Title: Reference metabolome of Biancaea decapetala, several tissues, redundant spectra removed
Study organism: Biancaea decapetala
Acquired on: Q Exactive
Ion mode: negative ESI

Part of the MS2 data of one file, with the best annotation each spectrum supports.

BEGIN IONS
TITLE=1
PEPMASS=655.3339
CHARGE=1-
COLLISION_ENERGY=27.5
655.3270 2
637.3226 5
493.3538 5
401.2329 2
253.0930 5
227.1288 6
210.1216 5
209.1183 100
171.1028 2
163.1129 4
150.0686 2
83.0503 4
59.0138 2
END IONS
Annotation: Ion C33H51O13-, likely [M-H]- of C33H52O13; structure open.
Peak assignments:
  m/z 209.1183 C12H17O3-
  m/z 227.1288 C12H19O4-
  m/z 253.0930 C9H17O8-
  m/z 493.3538 C29H49O6-
  m/z 637.3226 C33H49O12- (loss of H2O)
  m/z 655.3270 precursor

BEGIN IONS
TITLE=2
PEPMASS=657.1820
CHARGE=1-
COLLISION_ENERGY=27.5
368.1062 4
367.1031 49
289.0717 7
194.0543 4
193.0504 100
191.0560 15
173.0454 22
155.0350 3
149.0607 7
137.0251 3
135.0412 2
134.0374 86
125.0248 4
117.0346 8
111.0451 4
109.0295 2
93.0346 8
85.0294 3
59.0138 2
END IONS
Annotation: The ion is C32H33O15-.
Peak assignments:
  m/z 93.0346 C6H5O-
  m/z 111.0451 C6H7O2-
  m/z 117.0346 C8H5O-
  m/z 125.0248 C6H5O3-
  m/z 134.0374 C8H6O2-•
  m/z 149.0607 C9H9O2-
  m/z 173.0454 C7H9O5-
  m/z 191.0560 C7H11O6-
  m/z 193.0504 C10H9O4-
  m/z 289.0717 C15H13O6-
  m/z 367.1031 C17H19O9-

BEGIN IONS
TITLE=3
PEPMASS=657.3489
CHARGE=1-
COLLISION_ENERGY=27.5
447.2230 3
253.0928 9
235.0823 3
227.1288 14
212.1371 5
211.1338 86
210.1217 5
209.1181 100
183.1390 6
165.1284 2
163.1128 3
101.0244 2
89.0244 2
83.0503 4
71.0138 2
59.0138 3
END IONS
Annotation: Tentative composition C33H53O13-.
Peak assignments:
  m/z 83.0503 C5H7O-
  m/z 183.1390 C11H19O2-
  m/z 209.1181 C12H17O3-
  m/z 211.1338 C12H19O3-
  m/z 227.1288 C12H19O4-
  m/z 253.0928 C9H17O8-

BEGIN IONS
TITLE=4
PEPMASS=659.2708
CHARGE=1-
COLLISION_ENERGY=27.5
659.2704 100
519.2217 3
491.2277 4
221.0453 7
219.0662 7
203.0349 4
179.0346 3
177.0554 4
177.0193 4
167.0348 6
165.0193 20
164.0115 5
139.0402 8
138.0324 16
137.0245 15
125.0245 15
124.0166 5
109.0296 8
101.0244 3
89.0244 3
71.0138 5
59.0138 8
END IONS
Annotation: The ion is C34H43O13-.
Peak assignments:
  m/z 59.0138 C2H3O2-
  m/z 71.0138 C3H3O2-
  m/z 89.0244 C3H5O3-
  m/z 101.0244 C4H5O3-
  m/z 109.0296 C6H5O2-
  m/z 124.0166 C6H4O3-•
  m/z 125.0245 C6H5O3-
  m/z 137.0245 C7H5O3-
  m/z 138.0324 C7H6O3-•
  m/z 139.0402 C7H7O3-
  m/z 165.0193 C8H5O4-
  m/z 167.0348 C8H7O4-
  m/z 177.0193 C9H5O4-
  m/z 177.0554 C10H9O3-
  m/z 179.0346 C9H7O4-
  m/z 203.0349 C11H7O4-
  m/z 219.0662 C12H11O4-
  m/z 221.0453 C11H9O5-
  m/z 659.2704 precursor

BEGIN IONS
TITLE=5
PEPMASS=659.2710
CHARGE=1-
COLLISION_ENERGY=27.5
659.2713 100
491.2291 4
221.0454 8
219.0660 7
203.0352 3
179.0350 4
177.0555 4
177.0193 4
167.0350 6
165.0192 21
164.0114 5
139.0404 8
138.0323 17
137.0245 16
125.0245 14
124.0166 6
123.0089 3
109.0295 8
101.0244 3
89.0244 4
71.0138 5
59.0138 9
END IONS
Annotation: Ion C34H43O13-, likely [M-H]- of C34H44O13; structure open.
Peak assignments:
  m/z 59.0138 C2H3O2-
  m/z 71.0138 C3H3O2-
  m/z 89.0244 C3H5O3-
  m/z 101.0244 C4H5O3-
  m/z 109.0295 C6H5O2-
  m/z 124.0166 C6H4O3-•
  m/z 125.0245 C6H5O3-
  m/z 137.0245 C7H5O3-
  m/z 138.0323 C7H6O3-•
  m/z 139.0404 C7H7O3-
  m/z 165.0192 C8H5O4-
  m/z 167.0350 C8H7O4-
  m/z 177.0193 C9H5O4-
  m/z 177.0555 C10H9O3-
  m/z 179.0350 C9H7O4-
  m/z 203.0352 C11H7O4-
  m/z 219.0660 C12H11O4-
  m/z 221.0454 C11H9O5-
  m/z 491.2291 C26H35O9-
  m/z 659.2713 precursor

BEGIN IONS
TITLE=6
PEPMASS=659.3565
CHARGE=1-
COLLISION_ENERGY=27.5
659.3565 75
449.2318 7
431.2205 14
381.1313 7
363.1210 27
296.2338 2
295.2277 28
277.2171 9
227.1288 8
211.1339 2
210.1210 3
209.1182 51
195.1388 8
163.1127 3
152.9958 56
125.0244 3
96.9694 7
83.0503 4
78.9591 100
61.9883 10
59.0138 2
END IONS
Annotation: The ion is C33H56O11P-. Likely class: Glycerophospholipids.
Peak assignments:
  m/z 78.9591 O3P-
  m/z 83.0503 C5H7O-
  m/z 96.9694 H2O4P-
  m/z 152.9958 C3H6O5P-
  m/z 195.1388 C12H19O2-
  m/z 209.1182 C12H17O3-
  m/z 227.1288 C12H19O4-
  m/z 277.2171 C18H29O2-
  m/z 295.2277 C18H31O3-
  m/z 363.1210 C15H24O8P-
  m/z 431.2205 C21H36O7P-
  m/z 449.2318 C21H38O8P-
  m/z 659.3565 precursor

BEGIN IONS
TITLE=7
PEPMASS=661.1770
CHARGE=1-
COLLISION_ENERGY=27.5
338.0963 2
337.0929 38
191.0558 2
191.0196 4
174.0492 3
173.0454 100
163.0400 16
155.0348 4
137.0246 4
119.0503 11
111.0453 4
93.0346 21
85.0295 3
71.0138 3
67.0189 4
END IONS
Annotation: Ion C31H33O16-, likely [M-H]- of C31H34O16; structure open. Likely class: Organooxygen compounds.
Peak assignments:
  m/z 93.0346 C6H5O-
  m/z 119.0503 C8H7O-
  m/z 137.0246 C7H5O3-
  m/z 163.0400 C9H7O3-
  m/z 173.0454 C7H9O5-
  m/z 337.0929 C16H17O8-

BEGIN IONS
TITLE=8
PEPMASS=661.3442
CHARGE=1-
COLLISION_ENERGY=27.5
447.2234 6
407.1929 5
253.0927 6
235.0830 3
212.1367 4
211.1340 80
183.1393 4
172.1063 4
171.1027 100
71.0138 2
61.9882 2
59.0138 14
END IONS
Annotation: Tentative composition C32H53O14-.
Peak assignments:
  m/z 59.0138 C2H3O2-
  m/z 171.1027 C9H15O3-
  m/z 183.1393 C11H19O2-
  m/z 211.1340 C12H19O3-
  m/z 253.0927 C9H17O8-
  m/z 407.1929 C18H31O10-
  m/z 447.2234 C21H35O10-

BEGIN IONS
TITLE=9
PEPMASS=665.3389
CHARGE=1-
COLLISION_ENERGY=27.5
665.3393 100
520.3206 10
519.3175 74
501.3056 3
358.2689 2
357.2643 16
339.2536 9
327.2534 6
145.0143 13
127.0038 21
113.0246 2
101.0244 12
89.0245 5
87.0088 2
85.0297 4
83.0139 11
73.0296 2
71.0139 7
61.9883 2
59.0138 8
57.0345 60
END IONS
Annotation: Ion C31H53O15-, likely [M-H]- of C31H54O15; structure open.
Peak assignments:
  m/z 57.0345 C3H5O-
  m/z 59.0138 C2H3O2-
  m/z 71.0139 C3H3O2-
  m/z 83.0139 C4H3O2-
  m/z 85.0297 C4H5O2-
  m/z 89.0245 C3H5O3-
  m/z 101.0244 C4H5O3-
  m/z 127.0038 C5H3O4-
  m/z 145.0143 C5H5O5-
  m/z 357.2643 C20H37O5-
  m/z 519.3175 C26H47O10-
  m/z 665.3393 precursor

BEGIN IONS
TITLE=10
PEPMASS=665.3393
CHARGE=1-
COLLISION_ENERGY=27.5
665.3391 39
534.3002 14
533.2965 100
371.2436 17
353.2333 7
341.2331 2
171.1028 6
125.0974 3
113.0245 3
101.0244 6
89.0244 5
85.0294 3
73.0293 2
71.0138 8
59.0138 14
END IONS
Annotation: Ion C31H53O15-, likely [M-H]- of C31H54O15; structure open.
Peak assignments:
  m/z 59.0138 C2H3O2-
  m/z 71.0138 C3H3O2-
  m/z 89.0244 C3H5O3-
  m/z 101.0244 C4H5O3-
  m/z 171.1028 C9H15O3-
  m/z 353.2333 C20H33O5-
  m/z 371.2436 C20H35O6-
  m/z 533.2965 C26H45O11-
  m/z 665.3391 precursor

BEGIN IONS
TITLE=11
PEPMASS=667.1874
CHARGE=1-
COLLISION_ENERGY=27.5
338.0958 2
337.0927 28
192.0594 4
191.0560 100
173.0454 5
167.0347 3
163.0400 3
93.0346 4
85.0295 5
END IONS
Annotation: Best formula C30H36O17 as [M-H]-; not identified further.
Peak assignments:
  m/z 85.0295 C4H5O2-
  m/z 173.0454 C7H9O5-
  m/z 191.0560 C7H11O6-
  m/z 337.0927 C16H17O8-

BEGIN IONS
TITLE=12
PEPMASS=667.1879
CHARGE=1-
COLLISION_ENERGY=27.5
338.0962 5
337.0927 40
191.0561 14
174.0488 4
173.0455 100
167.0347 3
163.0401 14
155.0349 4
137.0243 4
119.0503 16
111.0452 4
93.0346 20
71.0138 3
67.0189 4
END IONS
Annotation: Tentative composition C30H35O17-.
Peak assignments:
  m/z 93.0346 C6H5O-
  m/z 111.0452 C6H7O2-
  m/z 119.0503 C8H7O-
  m/z 137.0243 C7H5O3-
  m/z 163.0401 C9H7O3-
  m/z 173.0455 C7H9O5-
  m/z 191.0561 C7H11O6-
  m/z 337.0927 C16H17O8-

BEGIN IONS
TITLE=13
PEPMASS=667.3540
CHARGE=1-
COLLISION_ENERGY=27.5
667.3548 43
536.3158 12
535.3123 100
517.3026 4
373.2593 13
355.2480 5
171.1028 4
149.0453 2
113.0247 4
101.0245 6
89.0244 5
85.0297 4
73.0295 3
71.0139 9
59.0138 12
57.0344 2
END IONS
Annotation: Ion C31H55O15-, likely [M-H]- of C31H56O15; structure open.
Peak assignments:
  m/z 59.0138 C2H3O2-
  m/z 71.0139 C3H3O2-
  m/z 85.0297 C4H5O2-
  m/z 89.0244 C3H5O3-
  m/z 101.0245 C4H5O3-
  m/z 171.1028 C9H15O3-
  m/z 373.2593 C20H37O6-
  m/z 535.3123 C26H47O11-
  m/z 667.3548 precursor

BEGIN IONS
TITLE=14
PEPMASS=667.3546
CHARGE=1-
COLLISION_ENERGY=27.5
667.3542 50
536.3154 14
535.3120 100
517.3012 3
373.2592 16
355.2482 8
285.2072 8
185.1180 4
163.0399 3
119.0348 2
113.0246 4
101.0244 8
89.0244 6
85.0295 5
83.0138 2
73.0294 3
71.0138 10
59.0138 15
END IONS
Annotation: Ion C31H55O15-, likely [M-H]- of C31H56O15; structure open.
Peak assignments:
  m/z 59.0138 C2H3O2-
  m/z 71.0138 C3H3O2-
  m/z 85.0295 C4H5O2-
  m/z 89.0244 C3H5O3-
  m/z 101.0244 C4H5O3-
  m/z 185.1180 C10H17O3-
  m/z 285.2072 C16H29O4-
  m/z 373.2592 C20H37O6-
  m/z 535.3120 C26H47O11-
  m/z 667.3542 precursor

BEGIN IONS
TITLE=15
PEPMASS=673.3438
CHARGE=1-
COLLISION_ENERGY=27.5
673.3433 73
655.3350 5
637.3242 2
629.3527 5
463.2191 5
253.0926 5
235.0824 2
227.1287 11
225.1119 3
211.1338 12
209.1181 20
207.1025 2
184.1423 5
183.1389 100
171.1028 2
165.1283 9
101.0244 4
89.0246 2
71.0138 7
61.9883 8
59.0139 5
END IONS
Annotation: Ion C33H53O14-, likely [M-H]- of C33H54O14; structure open.
Peak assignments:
  m/z 59.0139 C2H3O2-
  m/z 71.0138 C3H3O2-
  m/z 101.0244 C4H5O3-
  m/z 165.1283 C11H17O-
  m/z 183.1389 C11H19O2-
  m/z 209.1181 C12H17O3-
  m/z 211.1338 C12H19O3-
  m/z 227.1287 C12H19O4-
  m/z 253.0926 C9H17O8-
  m/z 463.2191 C21H35O11-
  m/z 655.3350 C33H51O13- (loss of H2O)
  m/z 673.3433 precursor

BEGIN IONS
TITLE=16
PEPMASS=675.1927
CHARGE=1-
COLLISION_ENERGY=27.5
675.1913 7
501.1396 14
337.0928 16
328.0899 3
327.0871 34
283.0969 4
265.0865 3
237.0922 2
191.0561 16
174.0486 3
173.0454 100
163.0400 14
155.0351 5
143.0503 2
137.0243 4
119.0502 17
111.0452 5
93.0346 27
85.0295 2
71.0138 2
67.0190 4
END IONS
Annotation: Ion C32H35O16-, likely [M-H]- of C32H36O16; structure open.
Peak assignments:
  m/z 67.0190 C4H3O-
  m/z 93.0346 C6H5O-
  m/z 111.0452 C6H7O2-
  m/z 119.0502 C8H7O-
  m/z 137.0243 C7H5O3-
  m/z 155.0351 C7H7O4-
  m/z 163.0400 C9H7O3-
  m/z 173.0454 C7H9O5-
  m/z 191.0561 C7H11O6-
  m/z 327.0871 C18H15O6-
  m/z 337.0928 C16H17O8-
  m/z 501.1396 C25H25O11-
  m/z 675.1913 precursor

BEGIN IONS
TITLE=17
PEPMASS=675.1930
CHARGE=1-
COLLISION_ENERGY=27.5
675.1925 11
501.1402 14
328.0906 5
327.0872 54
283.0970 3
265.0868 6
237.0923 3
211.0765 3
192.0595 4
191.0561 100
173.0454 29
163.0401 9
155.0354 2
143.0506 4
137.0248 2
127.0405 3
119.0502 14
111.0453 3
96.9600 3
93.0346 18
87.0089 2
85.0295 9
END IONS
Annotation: Ion C32H35O16-, likely [M-H]- of C32H36O16; structure open.
Peak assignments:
  m/z 85.0295 C4H5O2-
  m/z 93.0346 C6H5O-
  m/z 119.0502 C8H7O-
  m/z 163.0401 C9H7O3-
  m/z 173.0454 C7H9O5-
  m/z 191.0561 C7H11O6-
  m/z 265.0868 C17H13O3-
  m/z 327.0872 C18H15O6-
  m/z 501.1402 C25H25O11-
  m/z 675.1925 precursor
Ranked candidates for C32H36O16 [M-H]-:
  O=C(OC1CC(O)(C(=O)O)CC(O)C1O)C1C(c2ccc(O)cc2)C(C(=O)OC2CC(O)(C(=O)O)CC(O)C2O)C1c1ccc(O)cc1 (in silico) (0.20)
  something else (0.80)

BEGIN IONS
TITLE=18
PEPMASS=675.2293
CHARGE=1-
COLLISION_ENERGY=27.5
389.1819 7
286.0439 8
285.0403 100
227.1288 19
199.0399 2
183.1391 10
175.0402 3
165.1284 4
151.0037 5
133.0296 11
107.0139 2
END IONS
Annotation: Tentative composition C33H39O15-.
Peak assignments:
  m/z 133.0296 C8H5O2-
  m/z 183.1391 C11H19O2-
  m/z 227.1288 C12H19O4-
  m/z 285.0403 C15H9O6-
  m/z 389.1819 C18H29O9-

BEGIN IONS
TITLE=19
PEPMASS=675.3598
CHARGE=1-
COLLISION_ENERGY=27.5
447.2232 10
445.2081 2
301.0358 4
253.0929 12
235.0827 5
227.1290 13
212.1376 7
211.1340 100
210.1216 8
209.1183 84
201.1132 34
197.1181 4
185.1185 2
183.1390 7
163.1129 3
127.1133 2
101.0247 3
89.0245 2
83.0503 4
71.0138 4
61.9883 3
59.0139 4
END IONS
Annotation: Tentative composition C33H55O14-.
Peak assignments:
  m/z 59.0139 C2H3O2-
  m/z 183.1390 C11H19O2-
  m/z 201.1132 C10H17O4-
  m/z 209.1183 C12H17O3-
  m/z 211.1340 C12H19O3-
  m/z 227.1290 C12H19O4-
  m/z 235.0827 C9H15O7-
  m/z 253.0929 C9H17O8-
  m/z 301.0358 C15H9O7-
  m/z 447.2232 C21H35O10-

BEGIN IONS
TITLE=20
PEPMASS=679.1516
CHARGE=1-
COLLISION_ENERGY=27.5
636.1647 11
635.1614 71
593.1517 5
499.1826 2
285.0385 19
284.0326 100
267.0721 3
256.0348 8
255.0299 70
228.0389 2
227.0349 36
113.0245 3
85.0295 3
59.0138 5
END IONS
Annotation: Ion C30H31O18-, likely [M-H]- of C30H32O18; structure open. Likely class: Flavonoids.
Peak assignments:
  m/z 59.0138 C2H3O2-
  m/z 227.0349 C13H7O4-
  m/z 284.0326 C15H8O6-•
  m/z 593.1517 C27H29O15- (loss of C3H2O3)
  m/z 635.1614 C29H31O16- (loss of CO2)
Ranked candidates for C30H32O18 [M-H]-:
  Kaempferol 3-(6G-malonylneohesperidoside), CC1OC(OC2C(Oc3c(-c4ccc(O)cc4)oc4cc(O)cc(O)c4c3=O)OC(COC(=O)CC(=O)O)C(O)C2O)C(O)C(O)C1O (0.44)
  something else (0.56)

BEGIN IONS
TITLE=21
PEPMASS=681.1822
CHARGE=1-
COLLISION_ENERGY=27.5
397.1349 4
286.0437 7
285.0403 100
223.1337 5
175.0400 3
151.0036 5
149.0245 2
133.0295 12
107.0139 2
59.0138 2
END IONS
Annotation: Ion C34H33O15-; neutral C34H34O15, RDBE 18; structure open.
Peak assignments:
  m/z 133.0295 C8H5O2-
  m/z 223.1337 C13H19O3-
  m/z 285.0403 C15H9O6-

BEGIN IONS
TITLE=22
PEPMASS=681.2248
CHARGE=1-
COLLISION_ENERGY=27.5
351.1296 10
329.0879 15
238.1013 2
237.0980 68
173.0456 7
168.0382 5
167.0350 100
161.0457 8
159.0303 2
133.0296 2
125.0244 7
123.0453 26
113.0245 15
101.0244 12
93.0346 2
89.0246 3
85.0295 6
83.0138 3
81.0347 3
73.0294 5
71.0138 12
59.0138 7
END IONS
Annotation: Tentative composition C28H41O19-.
Peak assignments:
  m/z 59.0138 C2H3O2-
  m/z 71.0138 C3H3O2-
  m/z 73.0294 C3H5O2-
  m/z 85.0295 C4H5O2-
  m/z 101.0244 C4H5O3-
  m/z 113.0245 C5H5O3-
  m/z 123.0453 C7H7O2-
  m/z 125.0244 C6H5O3-
  m/z 161.0457 C6H9O5-
  m/z 167.0350 C8H7O4-
  m/z 173.0456 C7H9O5-
  m/z 237.0980 C9H17O7-
  m/z 329.0879 C14H17O9-
  m/z 351.1296 C14H23O10-

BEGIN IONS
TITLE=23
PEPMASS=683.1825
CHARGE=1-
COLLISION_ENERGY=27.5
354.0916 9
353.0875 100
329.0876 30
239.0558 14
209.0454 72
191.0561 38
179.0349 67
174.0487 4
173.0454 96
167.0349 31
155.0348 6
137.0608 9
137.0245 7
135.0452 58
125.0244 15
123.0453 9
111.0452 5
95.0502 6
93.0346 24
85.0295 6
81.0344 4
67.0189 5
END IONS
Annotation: The ion is C30H35O18-.
Peak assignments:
  m/z 67.0189 C4H3O-
  m/z 85.0295 C4H5O2-
  m/z 93.0346 C6H5O-
  m/z 95.0502 C6H7O-
  m/z 111.0452 C6H7O2-
  m/z 123.0453 C7H7O2-
  m/z 125.0244 C6H5O3-
  m/z 135.0452 C8H7O2-
  m/z 137.0245 C7H5O3-
  m/z 137.0608 C8H9O2-
  m/z 155.0348 C7H7O4-
  m/z 167.0349 C8H7O4-
  m/z 173.0454 C7H9O5-
  m/z 179.0349 C9H7O4-
  m/z 191.0561 C7H11O6-
  m/z 209.0454 C10H9O5-
  m/z 239.0558 C11H11O6-
  m/z 329.0876 C14H17O9-
  m/z 353.0875 C16H17O9-

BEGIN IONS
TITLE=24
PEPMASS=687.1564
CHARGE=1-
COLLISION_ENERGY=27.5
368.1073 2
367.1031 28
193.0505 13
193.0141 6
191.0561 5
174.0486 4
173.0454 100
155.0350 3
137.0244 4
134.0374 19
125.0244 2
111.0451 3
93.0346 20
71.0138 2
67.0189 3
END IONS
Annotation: Ion C32H31O17-, likely [M-H]- of C32H32O17; structure open.
Peak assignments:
  m/z 93.0346 C6H5O-
  m/z 134.0374 C8H6O2-•
  m/z 173.0454 C7H9O5-
  m/z 191.0561 C7H11O6-
  m/z 193.0141 C9H5O5-
  m/z 193.0505 C10H9O4-
  m/z 367.1031 C17H19O9-

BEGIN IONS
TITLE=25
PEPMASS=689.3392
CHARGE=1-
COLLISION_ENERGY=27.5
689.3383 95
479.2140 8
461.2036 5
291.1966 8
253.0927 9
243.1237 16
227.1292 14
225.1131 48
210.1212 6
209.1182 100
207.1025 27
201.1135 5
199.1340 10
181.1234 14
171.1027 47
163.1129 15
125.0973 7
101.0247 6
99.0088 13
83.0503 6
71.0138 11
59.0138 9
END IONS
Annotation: Tentative composition C33H53O15-.
Peak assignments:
  m/z 59.0138 C2H3O2-
  m/z 71.0138 C3H3O2-
  m/z 83.0503 C5H7O-
  m/z 99.0088 C4H3O3-
  m/z 101.0247 C4H5O3-
  m/z 125.0973 C8H13O-
  m/z 163.1129 C11H15O-
  m/z 171.1027 C9H15O3-
  m/z 181.1234 C11H17O2-
  m/z 199.1340 C11H19O3-
  m/z 201.1135 C10H17O4-
  m/z 207.1025 C12H15O3-
  m/z 209.1182 C12H17O3-
  m/z 225.1131 C12H17O4-
  m/z 227.1292 C12H19O4-
  m/z 243.1237 C12H19O5-
  m/z 253.0927 C9H17O8-
  m/z 291.1966 C18H27O3-
  m/z 461.2036 C21H33O11-
  m/z 479.2140 C21H35O12-
  m/z 689.3383 precursor
